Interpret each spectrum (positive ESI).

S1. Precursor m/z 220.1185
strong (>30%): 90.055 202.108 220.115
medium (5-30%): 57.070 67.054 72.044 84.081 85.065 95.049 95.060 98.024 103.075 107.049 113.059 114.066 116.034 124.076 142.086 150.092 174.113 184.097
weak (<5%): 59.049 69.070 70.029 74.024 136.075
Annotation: C9H17NO5, [M+H]+: pantothenic acid or an isomer (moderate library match). CC(C)(CO)C(O)C(=O)NCCC(=O)O. Class: Organooxygen compounds. RT 1.6 min.
Annotated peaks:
  57.070 C4H9+ (loss of C5H9NO5)
  59.049 C3H7O+ (loss of C6H11NO4)
  67.054 C5H7+ (loss of C4H11NO5)
  69.070 C5H9+ (loss of C4H9NO5)
  70.029 C3H4NO+ (loss of C6H14O4)
  72.044 C3H6NO+ (loss of C6H12O4)
  74.024 C2H4NO2+ (loss of C7H14O3)
  85.065 C5H9O+ (loss of C4H9NO4)
  90.055 C3H8NO2+ (loss of C6H10O3)
  95.049 C6H7O+ (loss of C3H11NO4)
  98.024 C4H4NO2+ (loss of C5H14O3)
  103.075 C5H11O2+ (loss of C4H7NO3)
  113.059 C6H9O2+ (loss of C3H9NO3)
  116.034 C4H6NO3+ (loss of C5H12O2)
  124.076 C7H10NO+ (loss of C2H8O4)
  142.086 C7H12NO2+ (loss of C2H6O3)
  174.113 C8H16NO3+ (loss of CH2O2)
  184.097 C9H14NO3+ (loss of 2 H2O)
  202.108 C9H16NO4+ (loss of H2O)

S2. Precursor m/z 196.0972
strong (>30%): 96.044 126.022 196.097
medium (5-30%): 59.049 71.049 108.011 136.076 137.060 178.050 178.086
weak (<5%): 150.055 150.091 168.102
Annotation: Composition C10H14NO3+; not identified further. RT 1.6 min.
Annotated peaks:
  59.049 C3H7O+ (loss of C7H7NO2)
  71.049 C4H7O+ (loss of C6H7NO2)
  96.044 C5H6NO+ (loss of C5H8O2)
  136.076 C8H10NO+ (loss of C2H4O2)
  137.060 C8H9O2+ (loss of C2H5NO)
  150.055 C8H8NO2+ (loss of C2H6O)
  150.091 C9H12NO+ (loss of CH2O2)
  168.102 C9H14NO2+ (loss of CO)
  178.086 C10H12NO2+ (loss of H2O)
  196.097 C10H14NO3+ (precursor)

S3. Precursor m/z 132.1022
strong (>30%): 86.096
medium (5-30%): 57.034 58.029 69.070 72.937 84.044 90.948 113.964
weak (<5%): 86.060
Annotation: C6H14NO2+; most likely C6H13NO2 as [M+H]+. No structure assigned. RT 1.7 min.
Ranked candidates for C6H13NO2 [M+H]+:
  17% Leucine, CC(C)CC(N)C(=O)O
  14% Isoleucine, CCC(C)C(N)C(=O)O
  69% none of these
Annotated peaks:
  57.034 C3H5O+ (loss of C3H9NO)
  58.029 C2H4NO+ (loss of C4H10O)
  69.070 C5H9+ (loss of CH5NO2)
  84.044 C4H6NO+ (loss of C2H8O)
  86.060 C4H8NO+ (loss of C2H6O)
  86.096 C5H12N+ (loss of CH2O2)

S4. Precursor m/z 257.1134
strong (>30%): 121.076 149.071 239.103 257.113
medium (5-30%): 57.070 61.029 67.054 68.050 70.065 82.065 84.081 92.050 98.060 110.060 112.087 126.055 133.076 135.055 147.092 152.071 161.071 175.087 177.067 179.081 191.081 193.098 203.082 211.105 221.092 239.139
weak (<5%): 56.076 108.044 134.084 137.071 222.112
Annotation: C11H17N2O5+; most likely C11H16N2O5 as [M+H]+. No structure assigned. RT 1.7 min.
Annotated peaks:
  57.070 C4H9+
  61.029 C2H5O2+ (loss of C9H12N2O3)
  67.054 C5H7+ (loss of C6H10N2O5)
  68.050 C4H6N+ (loss of C7H11NO5)
  70.065 C4H8N+ (loss of C7H9NO5)
  82.065 C5H8N+ (loss of C6H9NO5)
  84.081 C5H10N+ (loss of C6H7NO5)
  92.050 C6H6N+ (loss of C5H11NO5)
  98.060 C5H8NO+ (loss of C6H9NO4)
  108.044 C6H6NO+ (loss of C5H11NO4)
  110.060 C6H8NO+ (loss of C5H9NO4)
  121.076 C7H9N2+ (loss of C4H8O5)
  126.055 C6H8NO2+ (loss of C5H9NO3)
  133.076 C8H9N2+ (loss of C3H8O5)
  134.084 C8H10N2+•
  135.055 C7H7N2O+ (loss of C4H10O4)
  137.071 C7H9N2O+ (loss of C4H8O4)
  147.092 C9H11N2+ (loss of C2H6O5)
  149.071 C8H9N2O+ (loss of C3H8O4)
  152.071 C8H10NO2+ (loss of C3H7NO3)
  161.071 C9H9N2O+ (loss of C2H8O4)
  175.087 C10H11N2O+ (loss of CH6O4)
  179.081 C9H11N2O2+ (loss of C2H6O3)
  191.081 C10H11N2O2+ (loss of CH6O3)
  193.098 C10H13N2O2+ (loss of CH2O2 + H2O)
  203.082 C11H11N2O2+ (loss of 3 H2O)
  221.092 C11H13N2O3+ (loss of 2 H2O)
  239.103 C11H15N2O4+ (loss of H2O)
  257.113 C11H17N2O5+ (precursor)

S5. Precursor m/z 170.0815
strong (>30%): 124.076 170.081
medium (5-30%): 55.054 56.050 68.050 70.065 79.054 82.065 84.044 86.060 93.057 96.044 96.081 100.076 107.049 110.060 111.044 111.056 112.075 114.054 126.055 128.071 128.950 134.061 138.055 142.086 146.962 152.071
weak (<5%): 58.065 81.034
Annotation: Composition C8H12NO3+; not identified further. RT 1.7 min.
Annotated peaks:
  55.054 C4H7+ (loss of C4H5NO3)
  56.050 C3H6N+ (loss of C5H6O3)
  58.065 C3H8N+ (loss of C5H4O3)
  68.050 C4H6N+ (loss of C4H6O3)
  70.065 C4H8N+ (loss of C4H4O3)
  79.054 C6H7+ (loss of C2H5NO3)
  81.034 C5H5O+ (loss of C3H7NO2)
  82.065 C5H8N+ (loss of C3H4O3)
  84.044 C4H6NO+ (loss of C4H6O2)
  86.060 C4H8NO+ (loss of C4H4O2)
  96.044 C5H6NO+ (loss of C3H6O2)
  96.081 C6H10N+ (loss of C2H2O3)
  100.076 C5H10NO+ (loss of C3H2O2)
  107.049 C7H7O+ (loss of CH5NO2)
  110.060 C6H8NO+ (loss of C2H4O2)
  111.044 C6H7O2+ (loss of C2H5NO)
  112.075 C6H10NO+ (loss of C2H2O2)
  114.054 C5H8NO2+ (loss of C3H4O)
  124.076 C7H10NO+ (loss of CH2O2)
  126.055 C6H8NO2+ (loss of C2H4O)
  128.071 C6H10NO2+ (loss of C2H2O)
  134.061 C8H8NO+ (loss of 2 H2O)
  138.055 C7H8NO2+ (loss of CH4O)
  142.086 C7H12NO2+ (loss of CO)
  152.071 C8H10NO2+ (loss of H2O)
  170.081 C8H12NO3+ (precursor)

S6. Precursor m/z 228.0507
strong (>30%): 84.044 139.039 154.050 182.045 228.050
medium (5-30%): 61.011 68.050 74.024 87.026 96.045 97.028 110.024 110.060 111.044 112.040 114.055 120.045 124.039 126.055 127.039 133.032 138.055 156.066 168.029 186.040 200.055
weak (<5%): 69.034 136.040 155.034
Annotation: Tentative composition C9H10NO6+. RT 1.7 min.
Annotated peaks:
  68.050 C4H6N+ (loss of C5H4O6)
  69.034 C4H5O+ (loss of C5H5NO5)
  74.024 C2H4NO2+ (loss of C7H6O4)
  84.044 C4H6NO+ (loss of C5H4O5)
  96.045 C5H6NO+ (loss of C4H4O5)
  97.028 C5H5O2+ (loss of C4H5NO4)
  110.024 C5H4NO2+ (loss of C4H6O4)
  110.060 C6H8NO+ (loss of C3H2O5)
  111.044 C6H7O2+ (loss of C3H3NO4)
  112.040 C5H6NO2+ (loss of C4H4O4)
  114.055 C5H8NO2+ (loss of C4H2O4)
  120.045 C7H6NO+ (loss of C2H4O5)
  124.039 C6H6NO2+ (loss of C3H4O4)
  126.055 C6H8NO2+ (loss of C3H2O4)
  127.039 C6H7O3+ (loss of C3H3NO3)
  136.040 C7H6NO2+ (loss of C2H4O4)
  138.055 C7H8NO2+ (loss of C2H2O4)
  139.039 C7H7O3+ (loss of C2H3NO3)
  154.050 C7H8NO3+ (loss of C2H2O3)
  155.034 C7H7O4+ (loss of C2H3NO2)
  156.066 C7H10NO3+ (loss of C2O3)
  168.029 C7H6NO4+ (loss of C2H4O2)
  182.045 C8H8NO4+ (loss of CH2O2)
  186.040 C7H8NO5+ (loss of C2H2O)
  200.055 C8H10NO5+ (loss of CO)
  228.050 C9H10NO6+ (precursor)

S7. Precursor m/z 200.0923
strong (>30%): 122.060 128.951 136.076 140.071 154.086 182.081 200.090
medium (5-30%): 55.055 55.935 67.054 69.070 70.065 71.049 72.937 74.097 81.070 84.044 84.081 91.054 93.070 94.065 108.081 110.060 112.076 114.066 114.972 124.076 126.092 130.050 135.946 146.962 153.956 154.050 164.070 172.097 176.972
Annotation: Composition C9H14NO4+; not identified further. RT 1.7 min.
Annotated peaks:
  55.055 C4H7+ (loss of C5H7NO4)
  67.054 C5H7+ (loss of C4H7NO4)
  69.070 C5H9+ (loss of C4H5NO4)
  70.065 C4H8N+ (loss of C5H6O4)
  71.049 C4H7O+ (loss of C5H7NO3)
  81.070 C6H9+ (loss of C3H5NO4)
  84.044 C4H6NO+ (loss of C5H8O3)
  84.081 C5H10N+ (loss of C4H4O4)
  91.054 C7H7+ (loss of C2H7NO4)
  93.070 C7H9+ (loss of C2H5NO4)
  94.065 C6H8N+ (loss of C3H6O4)
  108.081 C7H10N+ (loss of C2H4O4)
  110.060 C6H8NO+ (loss of C3H6O3)
  112.076 C6H10NO+ (loss of C3H4O3)
  122.060 C7H8NO+ (loss of C2H6O3)
  124.076 C7H10NO+ (loss of C2H4O3)
  126.092 C7H12NO+ (loss of C2H2O3)
  130.050 C5H8NO3+ (loss of C4H6O)
  136.076 C8H10NO+ (loss of CH2O2 + H2O)
  140.071 C7H10NO2+ (loss of C2H4O2)
  154.050 C7H8NO3+ (loss of C2H6O)
  154.086 C8H12NO2+ (loss of CH2O2)
  164.070 C9H10NO2+ (loss of 2 H2O)
  172.097 C8H14NO3+ (loss of CO)
  182.081 C9H12NO3+ (loss of H2O)
  200.090 C9H14NO4+ (precursor)

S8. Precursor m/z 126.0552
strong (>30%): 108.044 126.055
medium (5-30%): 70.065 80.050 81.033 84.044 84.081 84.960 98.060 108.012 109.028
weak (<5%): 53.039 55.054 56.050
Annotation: Composition C6H8NO2+; not identified further. May be an in-source fragment. RT 1.7 min.
Annotated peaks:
  53.039 C4H5+ (loss of C2H3NO2)
  55.054 C4H7+ (loss of C2HNO2)
  56.050 C3H6N+ (loss of C3H2O2)
  70.065 C4H8N+ (loss of C2O2)
  80.050 C5H6N+ (loss of CH2O2)
  81.033 C5H5O+ (loss of CH3NO)
  84.044 C4H6NO+ (loss of C2H2O)
  98.060 C5H8NO+ (loss of CO)
  108.044 C6H6NO+ (loss of H2O)
  109.028 C6H5O2+ (loss of NH3)
  126.055 C6H8NO2+ (precursor)

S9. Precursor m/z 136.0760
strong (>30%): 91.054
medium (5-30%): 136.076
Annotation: Composition C8H10NO+; not identified further. Class: Benzene and substituted derivatives. RT 1.7 min.
Annotated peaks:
  91.054 C7H7+ (loss of CH3NO)
  136.076 C8H10NO+ (precursor)

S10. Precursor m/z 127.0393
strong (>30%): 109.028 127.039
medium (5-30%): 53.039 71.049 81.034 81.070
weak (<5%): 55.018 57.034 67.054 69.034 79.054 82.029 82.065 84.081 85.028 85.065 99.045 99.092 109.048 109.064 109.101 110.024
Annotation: Composition C6H7O3+; not identified further. RT 1.7 min.
Annotated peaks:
  53.039 C4H5+ (loss of C2H2O3)
  55.018 C3H3O+ (loss of C3H4O2)
  57.034 C3H5O+ (loss of C3H2O2)
  69.034 C4H5O+ (loss of C2H2O2)
  71.049 C4H7O+ (loss of C2O2)
  81.034 C5H5O+ (loss of CH2O2)
  85.028 C4H5O2+ (loss of C2H2O)
  99.045 C5H7O2+ (loss of CO)
  109.028 C6H5O2+ (loss of H2O)
  127.039 C6H7O3+ (precursor)

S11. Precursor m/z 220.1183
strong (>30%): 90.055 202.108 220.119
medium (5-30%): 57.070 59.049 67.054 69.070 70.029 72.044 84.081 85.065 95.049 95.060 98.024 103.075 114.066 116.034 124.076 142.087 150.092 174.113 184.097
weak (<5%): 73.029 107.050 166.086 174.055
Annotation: Level 2: pantothenic acid | C9H17NO5 | [M+H]+ | CC(C)(CO)C(O)C(=O)NCCC(=O)O. RT 1.7 min.
Annotated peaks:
  57.070 C4H9+ (loss of C5H9NO5)
  59.049 C3H7O+ (loss of C6H11NO4)
  67.054 C5H7+ (loss of C4H11NO5)
  69.070 C5H9+ (loss of C4H9NO5)
  70.029 C3H4NO+ (loss of C6H14O4)
  72.044 C3H6NO+ (loss of C6H12O4)
  73.029 C3H5O2+ (loss of C6H13NO3)
  85.065 C5H9O+ (loss of C4H9NO4)
  90.055 C3H8NO2+ (loss of C6H10O3)
  95.049 C6H7O+ (loss of C3H11NO4)
  98.024 C4H4NO2+ (loss of C5H14O3)
  103.075 C5H11O2+ from *C(O)C(C)(C)CO
  116.034 C4H6NO3+ from *C(=O)NCCC(=O)O
  124.076 C7H10NO+ (loss of C2H8O4)
  142.087 C7H12NO2+ (loss of C2H6O3)
  166.086 C9H12NO2+ (loss of 3 H2O)
  174.113 C8H16NO3+ (loss of CH2O2)
  184.097 C9H14NO3+ (loss of 2 H2O)
  202.108 C9H16NO4+ (loss of H2O)
  220.119 C9H18NO5+ (precursor)

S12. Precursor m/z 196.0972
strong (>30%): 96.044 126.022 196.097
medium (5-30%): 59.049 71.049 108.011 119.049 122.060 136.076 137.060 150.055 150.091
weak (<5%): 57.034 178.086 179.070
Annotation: Composition C10H14NO3+; not identified further. RT 1.7 min.
Annotated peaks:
  57.034 C3H5O+ (loss of C7H9NO2)
  59.049 C3H7O+ (loss of C7H7NO2)
  71.049 C4H7O+ (loss of C6H7NO2)
  96.044 C5H6NO+ (loss of C5H8O2)
  119.049 C8H7O+ (loss of C2H7NO2)
  122.060 C7H8NO+ (loss of C3H6O2)
  136.076 C8H10NO+ (loss of C2H4O2)
  137.060 C8H9O2+ (loss of C2H5NO)
  150.055 C8H8NO2+ (loss of C2H6O)
  150.091 C9H12NO+ (loss of CH2O2)
  178.086 C10H12NO2+ (loss of H2O)
  179.070 C10H11O3+ (loss of NH3)
  196.097 C10H14NO3+ (precursor)

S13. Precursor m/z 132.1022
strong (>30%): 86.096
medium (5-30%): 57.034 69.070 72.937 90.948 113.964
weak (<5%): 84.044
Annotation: Composition C6H14NO2+; not identified further. Class: Carboxylic acids and derivatives. May be an in-source fragment. RT 1.7 min.
Annotated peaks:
  57.034 C3H5O+ (loss of C3H9NO)
  69.070 C5H9+ (loss of CH5NO2)
  84.044 C4H6NO+ (loss of C2H8O)
  86.096 C5H12N+ (loss of CH2O2)

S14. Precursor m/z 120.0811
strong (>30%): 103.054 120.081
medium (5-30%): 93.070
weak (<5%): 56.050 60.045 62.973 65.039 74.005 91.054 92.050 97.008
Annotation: Composition C8H10N+; not identified further. Class: Organonitrogen compounds. RT 1.7 min.
Annotated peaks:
  56.050 C3H6N+ (loss of C5H4)
  65.039 C5H5+ (loss of C3H5N)
  91.054 C7H7+ (loss of CH3N)
  92.050 C6H6N+ (loss of C2H4)
  93.070 C7H9+ (loss of HCN)
  103.054 C8H7+ (loss of NH3)
  120.081 C8H10N+ (precursor)

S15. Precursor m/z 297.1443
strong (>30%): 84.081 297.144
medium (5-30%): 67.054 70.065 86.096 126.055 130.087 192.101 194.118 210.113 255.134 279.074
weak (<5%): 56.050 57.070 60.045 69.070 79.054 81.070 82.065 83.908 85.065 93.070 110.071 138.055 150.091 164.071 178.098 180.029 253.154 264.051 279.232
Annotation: C14H21N2O5+; most likely C14H20N2O5 as [M+H]+. No structure assigned. Class: Carboxylic acids and derivatives. RT 1.7 min.
Ranked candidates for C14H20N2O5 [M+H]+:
  7% CC(=O)NC(CCCCn1cc(O)c(=O)cc1C)C(=O)O (in silico)
  5% CC(=O)NC(CCCCn1ccc(=O)c(O)c1C)C(=O)O (in silico)
  4% CC(=O)NC(CCCCNCC(=O)c1ccco1)C(=O)O (in silico)
  84% none of these
Annotated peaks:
  56.050 C3H6N+
  57.070 C4H9+
  60.045 C2H6NO+
  67.054 C5H7+
  69.070 C5H9+
  70.065 C4H8N+
  79.054 C6H7+
  81.070 C6H9+
  82.065 C5H8N+
  84.081 C5H10N+
  85.065 C5H9O+
  86.096 C5H12N+
  93.070 C7H9+
  126.055 C6H8NO2+ (loss of C8H13NO3)
  130.087 C6H12NO2+ (loss of C8H9NO3)
  138.055 C7H8NO2+ (loss of C7H13NO3)
  150.091 C9H12NO+ (loss of C5H9NO4)
  164.071 C9H10NO2+ (loss of C5H11NO3)
  180.029 C8H6NO4+ (loss of C6H15NO)
  192.101 C11H14NO2+ (loss of C3H7NO3)
  194.118 C11H16NO2+ (loss of C3H5NO3)
  210.113 C11H16NO3+ (loss of C3H5NO2)
  253.154 C13H21N2O3+ (loss of CO2)
  255.134 C12H19N2O4+ (loss of C2H2O)
  297.144 C14H21N2O5+ (precursor)

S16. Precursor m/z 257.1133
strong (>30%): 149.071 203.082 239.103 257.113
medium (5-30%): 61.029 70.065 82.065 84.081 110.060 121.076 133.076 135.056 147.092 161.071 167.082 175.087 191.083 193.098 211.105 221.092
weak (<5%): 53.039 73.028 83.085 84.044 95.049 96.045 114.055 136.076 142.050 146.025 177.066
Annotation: C11H17N2O5+; most likely C11H16N2O5 as [M+H]+. No structure assigned. RT 1.7 min.
Annotated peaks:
  53.039 C4H5+
  61.029 C2H5O2+ (loss of C9H12N2O3)
  70.065 C4H8N+ (loss of C7H9NO5)
  73.028 C3H5O2+ (loss of C8H12N2O3)
  82.065 C5H8N+ (loss of C6H9NO5)
  83.085 C6H11+ (loss of C5H6N2O5)
  84.044 C4H6NO+ (loss of C7H11NO4)
  84.081 C5H10N+ (loss of C6H7NO5)
  95.049 C6H7O+ (loss of C5H10N2O4)
  96.045 C5H6NO+ (loss of C6H11NO4)
  110.060 C6H8NO+ (loss of C5H9NO4)
  114.055 C5H8NO2+ (loss of C6H9NO3)
  121.076 C7H9N2+ (loss of C4H8O5)
  133.076 C8H9N2+ (loss of C3H8O5)
  135.056 C7H7N2O+ (loss of C4H10O4)
  136.076 C8H10NO+ (loss of C3H7NO4)
  142.050 C6H8NO3+ (loss of C5H9NO2)
  147.092 C9H11N2+ (loss of C2H6O5)
  149.071 C8H9N2O+ (loss of C3H8O4)
  161.071 C9H9N2O+ (loss of C2H8O4)
  167.082 C8H11N2O2+ (loss of C3H6O3)
  175.087 C10H11N2O+ (loss of CH6O4)
  177.066 C9H9N2O2+ (loss of C2H8O3)
  193.098 C10H13N2O2+ (loss of CH2O2 + H2O)
  203.082 C11H11N2O2+ (loss of 3 H2O)
  221.092 C11H13N2O3+ (loss of 2 H2O)
  239.103 C11H15N2O4+ (loss of H2O)
  257.113 C11H17N2O5+ (precursor)

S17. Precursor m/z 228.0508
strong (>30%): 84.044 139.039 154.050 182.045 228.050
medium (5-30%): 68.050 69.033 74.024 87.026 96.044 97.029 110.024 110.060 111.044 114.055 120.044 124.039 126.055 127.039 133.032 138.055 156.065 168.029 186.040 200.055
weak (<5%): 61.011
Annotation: Tentative composition C9H10NO6+. RT 1.7 min.
Annotated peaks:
  68.050 C4H6N+ (loss of C5H4O6)
  69.033 C4H5O+ (loss of C5H5NO5)
  74.024 C2H4NO2+ (loss of C7H6O4)
  84.044 C4H6NO+ (loss of C5H4O5)
  96.044 C5H6NO+ (loss of C4H4O5)
  97.029 C5H5O2+ (loss of C4H5NO4)
  110.024 C5H4NO2+ (loss of C4H6O4)
  110.060 C6H8NO+ (loss of C3H2O5)
  111.044 C6H7O2+ (loss of C3H3NO4)
  114.055 C5H8NO2+ (loss of C4H2O4)
  120.044 C7H6NO+ (loss of C2H4O5)
  124.039 C6H6NO2+ (loss of C3H4O4)
  126.055 C6H8NO2+ (loss of C3H2O4)
  127.039 C6H7O3+ (loss of C3H3NO3)
  138.055 C7H8NO2+ (loss of C2H2O4)
  139.039 C7H7O3+ (loss of C2H3NO3)
  154.050 C7H8NO3+ (loss of C2H2O3)
  156.065 C7H10NO3+ (loss of C2O3)
  168.029 C7H6NO4+ (loss of C2H4O2)
  182.045 C8H8NO4+ (loss of CH2O2)
  186.040 C7H8NO5+ (loss of C2H2O)
  200.055 C8H10NO5+ (loss of CO)
  228.050 C9H10NO6+ (precursor)

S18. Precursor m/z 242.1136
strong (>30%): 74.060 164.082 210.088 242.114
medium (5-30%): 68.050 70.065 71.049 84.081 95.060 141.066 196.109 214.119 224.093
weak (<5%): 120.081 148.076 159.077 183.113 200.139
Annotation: C10H16N3O4+; most likely C10H15N3O4 as [M+H]+. No structure assigned. Class: Carboxylic acids and derivatives. RT 1.7 min.
Ranked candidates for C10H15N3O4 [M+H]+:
  8% COCC(NC(=O)C1CCCN1C#N)C(=O)O (in silico)
  4% 2-imino-3-methylene-5-(carboxy-threoninyl)pyrrolidine, C=C1CC(C(=O)NC(C(=O)O)C(C)O)NC1=N
  88% none of these
Annotated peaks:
  68.050 C4H6N+ (loss of C6H10N2O4)
  70.065 C4H8N+ (loss of C6H8N2O4)
  71.049 C4H7O+ (loss of C6H9N3O3)
  74.060 C3H8NO+ (loss of C7H8N2O3)
  84.081 C5H10N+ (loss of C5H6N2O4)
  95.060 C5H7N2+ (loss of C5H9NO4)
  120.081 C8H10N+ (loss of C2H6N2O4)
  141.066 C6H9N2O2+ (loss of C4H7NO2)
  148.076 C9H10NO+ (loss of CH6N2O3)
  159.077 C6H11N2O3+ (loss of C4H5NO)
  164.082 C8H10N3O+ (loss of C2H6O3)
  183.113 C9H15N2O2+ (loss of CHNO2)
  196.109 C9H14N3O2+ (loss of CH2O2)
  210.088 C9H12N3O3+ (loss of CH4O)
  214.119 C9H16N3O3+ (loss of CO)
  242.114 C10H16N3O4+ (precursor)

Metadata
Sample origin: Mus musculus
Instrument: Q Exactive
Study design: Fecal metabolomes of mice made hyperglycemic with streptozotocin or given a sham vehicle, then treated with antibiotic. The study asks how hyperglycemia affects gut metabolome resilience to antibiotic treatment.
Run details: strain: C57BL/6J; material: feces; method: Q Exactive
Study: Hyperglycemic Gut Antibiotic Resilience
Accession: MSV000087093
